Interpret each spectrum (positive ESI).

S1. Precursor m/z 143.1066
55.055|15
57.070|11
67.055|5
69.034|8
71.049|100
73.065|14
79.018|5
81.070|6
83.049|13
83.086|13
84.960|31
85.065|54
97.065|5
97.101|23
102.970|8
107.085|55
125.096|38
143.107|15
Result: Ion C8H15O2+, likely [M+H]+ of C8H14O2; structure open. Retention 0.7 min.
Fragment ions: 143.107 = precursor; 125.096 = C8H13O+ (H2O lost); 107.085 = C8H11+ (2 H2O lost); 97.101 = C7H13+ (CH2O2 lost); 97.065 = C6H9O+ (C2H6O lost); 85.065 = C5H9O+ (C3H6O lost); 83.086 = C6H11+ (C2H4O2 lost); 83.049 = C5H7O+ (C3H8O lost); 81.070 = C6H9+ (C2H6O2 lost); 73.065 = C4H9O+ (C4H6O lost); 71.049 = C4H7O+ (C4H8O lost); 69.034 = C4H5O+ (C4H10O lost); 67.055 = C5H7+ (C3H8O2 lost); 57.070 = C4H9+ (C4H6O2 lost); 55.055 = C4H7+ (C4H8O2 lost)

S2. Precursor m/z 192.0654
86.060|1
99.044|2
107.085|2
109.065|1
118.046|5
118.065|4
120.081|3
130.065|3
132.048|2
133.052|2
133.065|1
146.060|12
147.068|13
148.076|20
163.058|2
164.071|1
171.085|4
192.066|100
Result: Ion C10H10NO3+, likely [M+H]+ of C10H9NO3; structure open. Retention 0.7 min.
Fragment ions: 192.066 = precursor; 164.071 = C9H10NO2+ (CO lost); 148.076 = C9H10NO+ (CO2 lost); 147.068 = C9H9NO+•; 146.060 = C9H8NO+ (CH2O2 lost); 133.065 = C9H9O+ (CHNO2 lost); 133.052 = C8H7NO+•; 130.065 = C9H8N+ (CH2O3 lost); 120.081 = C8H10N+ (C2O3 lost); 118.065 = C8H8N+ (C2H2O3 lost); 109.065 = C7H9O+ (C3HNO2 lost); 99.044 = C5H7O2+ (C5H3NO lost)

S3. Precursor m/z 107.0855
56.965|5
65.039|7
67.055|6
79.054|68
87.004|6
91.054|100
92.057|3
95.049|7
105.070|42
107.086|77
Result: Ion formula C8H11+; adduct and structure open. Retention 0.7 min.
Ranked candidates for C8H12O [M+H-H2O]+: 2,5-dimethylcyclohexa-2,4-dien-1-ol, CC1=CC=C(C)C(O)C1 7%; 1,5-dimethylcyclohexa-2,4-dien-1-ol, CC1=CC=CC(C)(O)C1 6%; 1,4-dimethylcyclohexa-2,4-dien-1-ol, CC1=CCC(C)(O)C=C1 5%; not listed 82%
Fragment ions: 107.086 = precursor; 91.054 = C7H7+ (CH4 lost); 79.054 = C6H7+ (C2H4 lost); 67.055 = C5H7+ (C3H4 lost); 65.039 = C5H5+ (C3H6 lost)

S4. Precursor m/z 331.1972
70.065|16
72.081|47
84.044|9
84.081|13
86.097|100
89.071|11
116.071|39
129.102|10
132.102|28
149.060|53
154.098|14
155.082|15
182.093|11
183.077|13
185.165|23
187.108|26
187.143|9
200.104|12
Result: Ion C14H27N4O5+, likely [M+H]+ of C14H26N4O5; structure open. Retention 0.8 min.
Ranked candidates for C14H26N4O5 [M+H]+: Gln-Ala-Ile, CCC(C)C(NC(=O)C(C)NC(=O)C(N)CCC(N)=O)C(=O)O 6%; Gln-Ala-Leu, CC(C)CC(NC(=O)C(C)NC(=O)C(N)CCC(N)=O)C(=O)O 5%; not listed 89%
Fragment ions: 200.104 = C8H14N3O3+ (C6H13NO2 lost); 187.108 = C8H15N2O3+ (C6H12N2O2 lost); 185.165 = C10H21N2O+ (C4H6N2O4 lost); 183.077 = C8H11N2O3+ (C6H16N2O2 lost); 182.093 = C8H12N3O2+ (C6H15NO3 lost); 155.082 = C7H11N2O2+ (C7H16N2O3 lost); 154.098 = C7H12N3O+ (C7H15NO4 lost); 149.060 = C9H9O2+ (C5H18N4O3 lost); 132.102 = C6H14NO2+ (C8H13N3O3 lost); 129.102 = C6H13N2O+; 116.071 = C5H10NO2+; 89.071 = C3H9N2O+; 86.097 = C5H12N+; 84.081 = C5H10N+; 84.044 = C4H6NO+; 72.081 = C4H10N+; 70.065 = C4H8N+

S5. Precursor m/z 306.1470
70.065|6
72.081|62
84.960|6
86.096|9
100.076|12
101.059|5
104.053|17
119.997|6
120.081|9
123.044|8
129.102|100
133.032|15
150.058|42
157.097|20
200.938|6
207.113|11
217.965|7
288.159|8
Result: Ion C12H24N3O4S+, likely [M+H]+ of C12H23N3O4S; structure open. Likely class: Carboxylic acids and derivatives. Retention 0.8 min.
Ranked candidates for C12H23N3O4S [M+H]+: Val-Gly-Met, CSCCC(NC(=O)CNC(=O)C(N)C(C)C)C(=O)O 23%; Gly-Val-Met, CSCCC(NC(=O)C(NC(=O)CN)C(C)C)C(=O)O 10%; not listed 67%
Fragment ions: 207.113 = C11H15N2O2+ (CH9NO2S lost); 157.097 = C7H13N2O2+ (C5H11NO2S lost); 150.058 = C5H12NO2S+ (C7H12N2O2 lost); 133.032 = C5H9O2S+ (C7H15N3O2 lost); 129.102 = C6H13N2O+ (C6H11NO3S lost); 123.044 = C7H7O2+ (C5H17N3O2S lost); 120.081 = C8H10N+ (C4H14N2O4S lost); 104.053 = C4H10NS+; 101.059 = C5H9O2+; 100.076 = C5H10NO+; 86.096 = C5H12N+; 72.081 = C4H10N+; 70.065 = C4H8N+

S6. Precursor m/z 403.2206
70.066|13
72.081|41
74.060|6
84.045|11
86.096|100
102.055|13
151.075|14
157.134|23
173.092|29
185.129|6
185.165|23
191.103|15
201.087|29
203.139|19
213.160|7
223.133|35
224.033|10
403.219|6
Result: Ion C17H31N4O7+, likely [M+H]+ of C17H30N4O7; structure open. Retention 0.8 min.
Fragment ions: 403.219 = precursor; 223.133 = C13H19O3+ (C4H12N4O4 lost); 213.160 = C11H21N2O2+ (C6H10N2O5 lost); 203.139 = C9H19N2O3+; 201.087 = C8H13N2O4+; 191.103 = C7H15N2O4+; 185.165 = C10H21N2O+; 185.129 = C9H17N2O2+; 173.092 = C7H13N2O3+; 157.134 = C8H17N2O+; 151.075 = C9H11O2+; 102.055 = C4H8NO2+; 86.096 = C5H12N+; 84.045 = C4H6NO+; 74.060 = C3H8NO+; 72.081 = C4H10N+; 70.066 = C4H8N+

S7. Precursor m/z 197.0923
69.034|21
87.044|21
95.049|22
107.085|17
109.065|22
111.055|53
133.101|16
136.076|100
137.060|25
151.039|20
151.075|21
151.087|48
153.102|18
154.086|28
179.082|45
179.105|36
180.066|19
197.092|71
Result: Ion formula C9H13N2O3+; adduct and structure open. Retention 0.8 min.
Fragment ions: 197.092 = precursor; 180.066 = C9H10NO3+ (NH3 lost); 179.082 = C9H11N2O2+ (H2O lost); 154.086 = C8H12NO2+ (HNCO lost); 153.102 = C8H13N2O+ (CO2 lost); 151.087 = C8H11N2O+ (CH2O2 lost); 151.039 = C8H7O3+ (CH6N2 lost); 137.060 = C8H9O2+ (CH4N2O lost); 136.076 = C8H10NO+ (CH3NO2 lost); 111.055 = C5H7N2O+ (C4H6O2 lost); 109.065 = C7H9O+ (C2H4N2O2 lost); 107.085 = C8H11+ (CH2N2O3 lost); 95.049 = C6H7O+ (C3H6N2O2 lost); 87.044 = C4H7O2+ (C5H6N2O lost); 69.034 = C4H5O+ (C5H8N2O2 lost)

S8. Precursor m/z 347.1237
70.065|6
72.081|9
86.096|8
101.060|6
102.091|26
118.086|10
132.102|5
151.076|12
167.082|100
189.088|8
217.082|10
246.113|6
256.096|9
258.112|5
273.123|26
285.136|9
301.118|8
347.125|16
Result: Ion C17H19N2O6+, likely [M+H]+ of C17H18N2O6; structure open. Retention 0.8 min.
Fragment ions: 347.125 = precursor; 301.118 = C16H17N2O4+ (CH2O2 lost); 273.123 = C15H17N2O3+ (C2H2O3 lost); 258.112 = C15H16NO3+ (C2H3NO3 lost); 256.096 = C15H14NO3+ (C2H5NO3 lost); 246.113 = C14H16NO3+ (C3H3NO3 lost); 217.082 = C8H13N2O5+ (C9H6O lost); 189.088 = C7H13N2O4+ (C10H6O2 lost); 167.082 = C8H11N2O2+ (C9H8O4 lost); 151.076 = C9H11O2+ (C8H8N2O4 lost); 118.086 = C5H12NO2+; 102.091 = C5H12NO+; 101.060 = C5H9O2+; 86.096 = C5H12N+; 72.081 = C4H10N+; 70.065 = C4H8N+

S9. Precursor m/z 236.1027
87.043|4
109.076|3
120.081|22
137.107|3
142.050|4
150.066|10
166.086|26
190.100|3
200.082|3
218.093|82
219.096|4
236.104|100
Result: Ion C11H14N3O3+, likely [M+H]+ of C11H13N3O3; structure open. Likely class: Carboxylic acids and derivatives. Retention 0.8 min.
Ranked candidates for C11H13N3O3 [M+H]+: 4-[(2-oxo-1,3-dihydrobenzimidazol-5-yl)amino]butanoic acid, O=C(O)CCCNc1ccc2[nH]c(=O)[nH]c2c1 49%; not listed 51%
Fragment ions: 236.104 = precursor; 218.093 = C11H12N3O2+ (H2O lost); 166.086 = C9H12NO2+ (C2H2N2O lost); 150.066 = C7H8N3O+ (C4H6O2 lost); 142.050 = C6H8NO3+ (C5H6N2 lost); 120.081 = C8H10N+ (C3H4N2O3 lost)

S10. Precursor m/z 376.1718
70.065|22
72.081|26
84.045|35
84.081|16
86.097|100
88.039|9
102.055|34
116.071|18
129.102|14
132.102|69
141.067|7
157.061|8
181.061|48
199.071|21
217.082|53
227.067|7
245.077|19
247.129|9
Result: Ion C15H26N3O8+, likely [M+H]+ of C15H25N3O8; structure open. Likely class: Polypeptides. Retention 0.9 min.
Ranked candidates for C15H25N3O8 [M+H]+: Glu-Asp-Ile, CCC(C)C(NC(=O)C(CC(=O)O)NC(=O)C(N)CCC(=O)O)C(=O)O 6%; Glu-Asp-Leu, CC(C)CC(NC(=O)C(CC(=O)O)NC(=O)C(N)CCC(=O)O)C(=O)O 4%; not listed 90%
Fragment ions: 247.129 = C10H19N2O5+ (C5H7NO3 lost); 245.077 = C9H13N2O6+ (C6H13NO2 lost); 227.067 = C9H11N2O5+ (C6H15NO3 lost); 217.082 = C8H13N2O5+ (C7H13NO3 lost); 199.071 = C8H11N2O4+ (C7H15NO4 lost); 181.061 = C8H9N2O3+ (C7H17NO5 lost); 157.061 = C6H9N2O3+; 141.067 = C6H9N2O2+; 132.102 = C6H14NO2+; 129.102 = C6H13N2O+; 116.071 = C5H10NO2+; 102.055 = C4H8NO2+; 88.039 = C3H6NO2+; 86.097 = C5H12N+; 84.081 = C5H10N+; 84.045 = C4H6NO+; 72.081 = C4H10N+; 70.065 = C4H8N+

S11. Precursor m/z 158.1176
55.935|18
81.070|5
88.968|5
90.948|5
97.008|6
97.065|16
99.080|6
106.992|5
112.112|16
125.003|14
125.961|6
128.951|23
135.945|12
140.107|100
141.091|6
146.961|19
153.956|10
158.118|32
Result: Ion formula C8H16NO2+; adduct and structure open. Retention 0.9 min.
Fragment ions: 158.118 = precursor; 141.091 = C8H13O2+ (NH3 lost); 140.107 = C8H14NO+ (H2O lost); 112.112 = C7H14N+ (CH2O2 lost); 99.080 = C6H11O+ (C2H5NO lost); 97.065 = C6H9O+ (C2H7NO lost); 81.070 = C6H9+ (C2H7NO2 lost)

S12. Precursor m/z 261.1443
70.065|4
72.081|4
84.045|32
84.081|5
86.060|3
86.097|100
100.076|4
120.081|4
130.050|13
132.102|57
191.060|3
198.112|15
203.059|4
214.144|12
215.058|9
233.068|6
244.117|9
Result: Level 3: C11H20N2O5 | [M+H]+ | gamma-Glutamylleucine or isomer | CC(C)CC(NC(=O)CCC(N)C(=O)O)C(=O)O. (Organic acids and derivatives / Carboxylic acids and derivatives). Retention 0.9 min.
Fragment ions: 244.117 = C11H18NO5+ (NH3 lost); 198.112 = C10H16NO3+ (CH5NO2 lost); 132.102 = C6H14NO2+ (C5H7NO3 lost); 130.050 = C5H8NO3+ (C6H13NO2 lost); 86.097 = C5H12N+ (C6H9NO5 lost); 86.060 = C4H8NO+ (C7H13NO4 lost); 84.045 = C4H6NO+ (C7H15NO4 lost)

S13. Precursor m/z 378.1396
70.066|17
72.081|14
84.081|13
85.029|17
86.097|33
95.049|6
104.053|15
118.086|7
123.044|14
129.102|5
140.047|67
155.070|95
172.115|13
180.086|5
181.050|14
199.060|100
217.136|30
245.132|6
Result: Ion formula C15H24NO10+; adduct and structure open. Likely class: Tannins. Retention 0.9 min.
Fragment ions: 199.060 = C9H11O5+ (C6H13NO5 lost); 181.050 = C9H9O4+ (C6H15NO6 lost); 180.086 = C6H14NO5+ (C9H10O5 lost); 155.070 = C8H11O3+; 140.047 = C7H8O3+•; 123.044 = C7H7O2+; 95.049 = C6H7O+; 85.029 = C4H5O2+

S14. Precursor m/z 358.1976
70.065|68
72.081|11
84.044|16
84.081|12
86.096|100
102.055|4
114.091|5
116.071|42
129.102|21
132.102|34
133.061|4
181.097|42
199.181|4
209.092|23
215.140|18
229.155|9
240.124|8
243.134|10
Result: Ion C16H28N3O6+, likely [M+H]+ of C16H27N3O6; structure open. Likely class: Carboxylic acids and derivatives. Retention 0.9 min.
Ranked candidates for C16H27N3O6 [M+H]+: Pro-Glu-Ile, CCC(C)C(NC(=O)C(CCC(=O)O)NC(=O)C1CCCN1)C(=O)O 12%; Glu-Ile-Pro, CCC(C)C(NC(=O)C(N)CCC(=O)O)C(=O)N1CCCC1C(=O)O 3%; not listed 85%
Fragment ions: 243.134 = C11H19N2O4+ (C5H9NO2 lost); 240.124 = C12H18NO4+ (C4H10N2O2 lost); 229.155 = C11H21N2O3+ (C5H7NO3 lost); 215.140 = C10H19N2O3+ (C6H9NO3 lost); 209.092 = C10H13N2O3+ (C6H15NO3 lost); 181.097 = C9H13N2O2+ (C7H15NO4 lost); 132.102 = C6H14NO2+; 129.102 = C6H13N2O+; 116.071 = C5H10NO2+; 114.091 = C6H12NO+; 102.055 = C4H8NO2+; 86.096 = C5H12N+; 84.081 = C5H10N+; 84.044 = C4H6NO+; 72.081 = C4H10N+; 70.065 = C4H8N+

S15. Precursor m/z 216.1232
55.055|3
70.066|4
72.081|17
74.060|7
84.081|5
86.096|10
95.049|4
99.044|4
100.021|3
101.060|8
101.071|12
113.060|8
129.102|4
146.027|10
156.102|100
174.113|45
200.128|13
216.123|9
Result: Ion formula C10H18NO4+; adduct and structure open. Retention 0.9 min.
Fragment ions: 216.123 = precursor; 174.113 = C8H16NO3+ (C2H2O lost); 156.102 = C8H14NO2+ (C2H4O2 lost); 113.060 = C6H9O2+ (C4H9NO2 lost); 101.060 = C5H9O2+ (C5H9NO2 lost); 99.044 = C5H7O2+ (C5H11NO2 lost); 86.096 = C5H12N+ (C5H6O4 lost); 84.081 = C5H10N+ (C5H8O4 lost); 74.060 = C3H8NO+ (C7H10O3 lost); 72.081 = C4H10N+ (C6H8O4 lost)

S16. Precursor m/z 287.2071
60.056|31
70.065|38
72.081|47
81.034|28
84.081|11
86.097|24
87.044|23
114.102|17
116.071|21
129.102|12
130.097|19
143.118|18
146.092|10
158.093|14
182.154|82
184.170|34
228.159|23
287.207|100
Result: Tentative composition C13H27N4O3+. Retention 0.9 min.
Fragment ions: 287.207 = precursor; 228.159 = C12H22NO3+ (CH5N3 lost); 184.170 = C11H22NO+ (C2H5N3O2 lost); 182.154 = C11H20NO+ (C2H7N3O2 lost); 158.093 = C6H12N3O2+ (C7H15NO lost); 146.092 = C5H12N3O2+ (C8H15NO lost); 143.118 = C7H15N2O+ (C6H12N2O2 lost); 130.097 = C5H12N3O+ (C8H15NO2 lost); 129.102 = C6H13N2O+ (C7H14N2O2 lost); 116.071 = C5H10NO2+ (C8H17N3O lost); 114.102 = C5H12N3+ (C8H15NO3 lost); 87.044 = C4H7O2+; 86.097 = C5H12N+; 84.081 = C5H10N+; 81.034 = C5H5O+; 72.081 = C4H10N+; 70.065 = C4H8N+

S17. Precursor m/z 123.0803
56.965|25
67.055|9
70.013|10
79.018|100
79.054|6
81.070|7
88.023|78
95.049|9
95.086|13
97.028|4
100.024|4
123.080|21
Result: Ion C8H11O+, likely [M+H]+ of C8H10O; structure open. Retention 0.9 min.
Fragment ions: 123.080 = precursor; 95.086 = C7H11+ (CO lost); 95.049 = C6H7O+ (C2H4 lost); 81.070 = C6H9+ (C2H2O lost); 79.054 = C6H7+ (C2H4O lost); 79.018 = C5H3O+ (C3H8 lost); 67.055 = C5H7+ (C3H4O lost)

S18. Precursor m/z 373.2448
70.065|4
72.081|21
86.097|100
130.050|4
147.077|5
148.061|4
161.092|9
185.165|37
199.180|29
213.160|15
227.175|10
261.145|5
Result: Ion C17H33N4O5+, likely [M+H]+ of C17H32N4O5; structure open. Likely class: Polypeptides. Retention 0.9 min.
Ranked candidates for C17H32N4O5 [M+H]+: CCC(C)C(NC(=O)C(N)C(C)C)C(=O)NC(C)C(=O)NC(C)C(=O)O (in silico) 15%; not listed 85%
Fragment ions: 261.145 = C11H21N2O5+ (C6H12N2 lost); 227.175 = C12H23N2O2+ (C5H10N2O3 lost); 213.160 = C11H21N2O2+ (C6H12N2O3 lost); 199.180 = C11H23N2O+ (C6H10N2O4 lost); 185.165 = C10H21N2O+ (C7H12N2O4 lost); 161.092 = C6H13N2O3+; 148.061 = C5H10NO4+; 147.077 = C5H11N2O3+; 86.097 = C5H12N+; 72.081 = C4H10N+

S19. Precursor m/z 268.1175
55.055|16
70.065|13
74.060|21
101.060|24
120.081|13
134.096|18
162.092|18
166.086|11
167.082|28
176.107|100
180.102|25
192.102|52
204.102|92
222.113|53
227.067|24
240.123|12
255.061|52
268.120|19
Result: Ion formula C13H18NO5+; adduct and structure open. Retention 1.0 min.
Fragment ions: 268.120 = precursor; 240.123 = C12H18NO4+ (CO lost); 222.113 = C12H16NO3+ (CH2O2 lost); 204.102 = C12H14NO2+ (CH2O2 + H2O lost); 192.102 = C11H14NO2+ (C2H4O3 lost); 180.102 = C10H14NO2+ (C3H4O3 lost); 176.107 = C11H14NO+ (C2H4O4 lost); 166.086 = C9H12NO2+ (C4H6O3 lost); 162.092 = C10H12NO+ (C3H6O4 lost); 134.096 = C9H12N+ (C4H6O5 lost); 120.081 = C8H10N+ (C5H8O5 lost); 101.060 = C5H9O2+ (C8H9NO3 lost); 74.060 = C3H8NO+ (C10H10O4 lost); 70.065 = C4H8N+ (C9H10O5 lost); 55.055 = C4H7+

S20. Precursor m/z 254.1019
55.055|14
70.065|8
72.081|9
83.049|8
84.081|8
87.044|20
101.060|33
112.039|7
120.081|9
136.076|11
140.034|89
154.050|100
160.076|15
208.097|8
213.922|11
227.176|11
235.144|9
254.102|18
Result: Ion formula C12H16NO5+; adduct and structure open. Retention 1.0 min.
Fragment ions: 254.102 = precursor; 208.097 = C11H14NO3+ (CH2O2 lost); 160.076 = C10H10NO+ (C2H6O4 lost); 154.050 = C7H8NO3+ (C5H8O2 lost); 140.034 = C6H6NO3+ (C6H10O2 lost); 136.076 = C8H10NO+ (C4H6O4 lost); 120.081 = C8H10N+ (C4H6O5 lost); 112.039 = C5H6NO2+ (C7H10O3 lost); 101.060 = C5H9O2+ (C7H7NO3 lost); 87.044 = C4H7O2+ (C8H9NO3 lost); 84.081 = C5H10N+ (C7H6O5 lost); 83.049 = C5H7O+ (C7H9NO4 lost); 72.081 = C4H10N+ (C8H6O5 lost); 70.065 = C4H8N+ (C8H8O5 lost); 55.055 = C4H7+ (C8H9NO5 lost)

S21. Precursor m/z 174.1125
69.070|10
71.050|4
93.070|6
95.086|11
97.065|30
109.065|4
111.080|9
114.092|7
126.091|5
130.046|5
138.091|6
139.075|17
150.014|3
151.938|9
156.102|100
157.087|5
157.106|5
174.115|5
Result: Ion formula C8H16NO3+; adduct and structure open. Retention 1.0 min.
Fragment ions: 157.087 = C8H13O3+ (NH3 lost); 156.102 = C8H14NO2+ (H2O lost); 139.075 = C8H11O2+ (H2O + NH3 lost); 138.091 = C8H12NO+ (2 H2O lost); 126.091 = C7H12NO+ (CH4O2 lost); 114.092 = C6H12NO+ (C2H4O2 lost); 111.080 = C7H11O+ (CH5NO2 lost); 97.065 = C6H9O+ (C2H7NO2 lost); 95.086 = C7H11+ (CH5NO3 lost); 93.070 = C7H9+ (CH7NO3 lost); 69.070 = C5H9+ (C3H7NO3 lost)

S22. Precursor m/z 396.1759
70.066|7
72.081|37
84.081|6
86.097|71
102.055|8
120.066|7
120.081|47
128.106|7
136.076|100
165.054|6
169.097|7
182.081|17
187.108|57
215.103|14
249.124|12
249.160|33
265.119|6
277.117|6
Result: Ion C18H26N3O7+, likely [M+H]+ of C18H25N3O7; structure open. Likely class: Polypeptides. Retention 1.0 min.
Ranked candidates for C18H25N3O7 [M+H]+: Val-Asp-Tyr, CC(C)C(N)C(=O)NC(CC(=O)O)C(=O)NC(Cc1ccc(O)cc1)C(=O)O 49%; not listed 51%
Fragment ions: 277.117 = C14H17N2O4+ (C4H9NO3 lost); 265.119 = C13H17N2O4+ (C5H9NO3 lost); 249.160 = C14H21N2O2+ (C4H5NO5 lost); 249.124 = C13H17N2O3+ (C5H9NO4 lost); 215.103 = C9H15N2O4+ (C9H11NO3 lost); 187.108 = C8H15N2O3+; 182.081 = C9H12NO3+; 169.097 = C8H13N2O2+; 165.054 = C9H9O3+; 136.076 = C8H10NO+; 128.106 = C7H14NO+; 120.081 = C8H10N+; 120.066 = C4H10NO3+; 102.055 = C4H8NO2+; 86.097 = C5H12N+; 84.081 = C5H10N+; 72.081 = C4H10N+; 70.066 = C4H8N+

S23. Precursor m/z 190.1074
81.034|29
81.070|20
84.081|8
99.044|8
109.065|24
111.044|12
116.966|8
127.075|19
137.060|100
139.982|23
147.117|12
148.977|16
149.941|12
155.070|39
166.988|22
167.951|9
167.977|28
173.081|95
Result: Ion C8H16NO4+, likely [M+NH4]+ of C8H12O4; structure open. Retention 1.0 min.
Fragment ions: 173.081 = C8H13O4+ (NH3 lost); 155.070 = C8H11O3+ (H2O + NH3 lost); 137.060 = C8H9O2+ (2 H2O + NH3 lost); 127.075 = C7H11O2+ (CH5NO2 lost); 111.044 = C6H7O2+ (C2H9NO2 lost); 109.065 = C7H9O+ (CH7NO3 lost); 99.044 = C5H7O2+ (C3H9NO2 lost); 81.070 = C6H9+ (C2H7NO4 lost); 81.034 = C5H5O+ (C3H11NO3 lost)

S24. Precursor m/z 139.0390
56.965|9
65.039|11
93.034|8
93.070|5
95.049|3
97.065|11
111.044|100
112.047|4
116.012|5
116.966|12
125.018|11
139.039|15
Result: Ion C7H7O3+, likely [M+H]+ of C7H6O3; structure open. Retention 1.1 min.
Ranked candidates for C7H6O3 [M+H]+: 3,4-Dihydroxybenzaldehyde, O=Cc1ccc(O)c(O)c1 18%; 3,5-Dihydroxybenzaldehyde, O=Cc1cc(O)cc(O)c1 7%; 2,3-Dihydroxybenzaldehyde, O=Cc1cccc(O)c1O 5%; 2,5-Dihydroxybenzaldehyde, O=Cc1cc(O)ccc1O 3%; not listed 67%
Fragment ions: 139.039 = precursor; 111.044 = C6H7O2+ (CO lost); 93.034 = C6H5O+ (CH2O2 lost); 65.039 = C5H5+ (C2H2O3 lost)

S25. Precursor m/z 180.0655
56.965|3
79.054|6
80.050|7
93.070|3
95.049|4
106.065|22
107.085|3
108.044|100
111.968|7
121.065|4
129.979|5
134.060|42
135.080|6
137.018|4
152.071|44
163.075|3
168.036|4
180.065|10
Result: Ion formula C9H10NO3+; adduct and structure open. Retention 1.1 min.
Ranked candidates: 2-[2-formyl-5-(hydroxymethyl)pyrrol-1-yl]propanoic acid, CC(C(=O)O)n1c(C=O)ccc1CO as [M+H-H2O]+ (in silico) 17%; CC1C(=O)OCc2ccc(C=O)n21 as [M+H]+ 4%; not listed 79%
Fragment ions: 180.065 = precursor; 152.071 = C8H10NO2+ (CO lost); 134.060 = C8H8NO+ (CH2O2 lost); 121.065 = C8H9O+ (CHNO2 lost); 108.044 = C6H6NO+ (C3H4O2 lost); 106.065 = C7H8N+ (C2H2O3 lost); 95.049 = C6H7O+ (C3H3NO2 lost); 80.050 = C5H6N+ (C4H4O3 lost); 79.054 = C6H7+ (C3H3NO3 lost)

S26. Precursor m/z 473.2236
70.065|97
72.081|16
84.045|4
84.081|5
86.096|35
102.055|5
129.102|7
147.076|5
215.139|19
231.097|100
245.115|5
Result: Ion formula C20H33N4O9+; adduct and structure open. Likely class: Polypeptides. Retention 1.1 min.
Fragment ions: 245.115 = C10H17N2O5+; 231.097 = C9H15N2O5+; 215.139 = C10H19N2O3+; 147.076 = C5H11N2O3+; 129.102 = C6H13N2O+; 102.055 = C4H8NO2+; 86.096 = C5H12N+; 84.081 = C5H10N+; 84.045 = C4H6NO+; 72.081 = C4H10N+; 70.065 = C4H8N+

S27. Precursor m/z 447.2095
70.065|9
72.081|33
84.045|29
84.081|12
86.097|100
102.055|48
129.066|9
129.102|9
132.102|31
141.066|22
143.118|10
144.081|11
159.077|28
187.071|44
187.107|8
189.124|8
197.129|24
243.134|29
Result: Ion C18H31N4O9+, likely [M+H]+ of C18H30N4O9; structure open. Retention 1.1 min.
Fragment ions: 243.134 = C11H19N2O4+; 197.129 = C10H17N2O2+; 189.124 = C8H17N2O3+; 187.071 = C7H11N2O4+; 159.077 = C6H11N2O3+; 144.081 = C10H10N+; 143.118 = C7H15N2O+; 141.066 = C6H9N2O2+; 132.102 = C6H14NO2+; 129.102 = C6H13N2O+; 129.066 = C5H9N2O2+; 102.055 = C4H8NO2+; 86.097 = C5H12N+; 84.081 = C5H10N+; 84.045 = C4H6NO+; 72.081 = C4H10N+; 70.065 = C4H8N+

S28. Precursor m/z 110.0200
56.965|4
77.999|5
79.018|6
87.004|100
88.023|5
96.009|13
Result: No annotation. Retention 1.1 min.

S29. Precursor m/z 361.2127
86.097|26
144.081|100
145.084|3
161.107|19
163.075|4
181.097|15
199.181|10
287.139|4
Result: Ion C20H29N2O4+, likely [M+H]+ of C20H28N2O4; structure open. Retention 1.2 min.
Ranked candidates for C20H28N2O4 [M+H]+: O=C(CCCCCCCC(O)C(=O)O)NCCc1c[nH]c2ccccc12 (in silico) 14%; O=C(O)CCCCCCC(O)CC(=O)NCCc1c[nH]c2ccccc12 (in silico) 5%; not listed 81%
Fragment ions: 199.181 = C11H23N2O+ (C9H6O3 lost); 181.097 = C9H13N2O2+ (C11H16O2 lost); 161.107 = C10H13N2+; 144.081 = C10H10N+; 86.097 = C5H12N+

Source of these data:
Species: Homo sapiens
Instrument: Q Exactive
Study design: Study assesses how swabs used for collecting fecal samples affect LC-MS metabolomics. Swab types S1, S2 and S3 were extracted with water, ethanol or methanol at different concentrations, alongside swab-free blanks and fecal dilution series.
Sample metadata: material: feces; method: C18 RP-UHPLC Q Exactive positive; dose: 10 mg feces
Study: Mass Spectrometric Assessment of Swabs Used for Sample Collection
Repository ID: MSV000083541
